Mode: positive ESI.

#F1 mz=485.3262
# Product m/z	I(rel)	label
57.0707	100.0	C4H9+
85.0654	47.7	C5H9O+
79.0549	37.1	C6H7+
105.0703	36.2	C8H9+
91.0547	33.7	C7H7+
81.0705	33.6	C6H9+
95.0496	30.6	C6H7O+
93.0702	28.5	C7H9+
485.3242	23.4	C30H45O5+ precursor
107.0496	20.2	C7H7O+
131.0858	19.7	C10H11+
67.0549	19.5	C5H7+
449.2683	19.0
95.0861	18.2	C7H11+
189.1274	18.1	C13H17O+
171.0809	17.3	C12H11O+
227.1433	16.6	C16H19O+
431.2580	16.6
129.0702	16.5	C10H9+
109.1014	16.0	C8H13+
119.0857	15.5	C9H11+
215.1445	15.4
137.0963	14.1	C9H13O+
69.0707	13.8	C5H9+
117.0701	13.0	C9H9+
217.1228	13.0	C14H17O2+
179.0857	12.8	C14H11+
133.1014	12.4	C10H13+
145.1019	12.3	C11H13+
83.0497	12.1	C5H7O+
155.0859	11.8	C12H11+
109.0652	11.1	C7H9O+
133.0652	11.0	C9H9O+
157.1011	10.9	C12H13+
107.0861	10.5	C8H11+
169.1016	10.3	C13H13+
-> Composition C30H45O5+; not identified further. (p = 0.96). Energy setting: 27.5.

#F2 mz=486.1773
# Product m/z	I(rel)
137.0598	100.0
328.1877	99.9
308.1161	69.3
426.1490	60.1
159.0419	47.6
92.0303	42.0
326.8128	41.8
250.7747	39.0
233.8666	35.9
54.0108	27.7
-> Not annotated. Energy setting: 27.5.

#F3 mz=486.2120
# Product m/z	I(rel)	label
245.1172	100.0	C15H17O3+
185.0597	65.5	C12H9O2+
203.0702	60.4	C12H11O3+
159.0805	22.0	C11H11O+
57.0706	8.3	C4H9+
131.0856	6.8	C10H11+
141.0695	6.7	C11H9+
175.0759	6.5	C11H11O2+
144.0571	5.5
133.0649	4.1	C9H9O+
147.0800	4.1	C10H11O+
-> Formula only (level 4): ion C26H32NO8+; adduct uncertain. Energy setting: 27.5.

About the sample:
Source given for the study: Ginkgo biloba
Instrument: Q Exactive
Data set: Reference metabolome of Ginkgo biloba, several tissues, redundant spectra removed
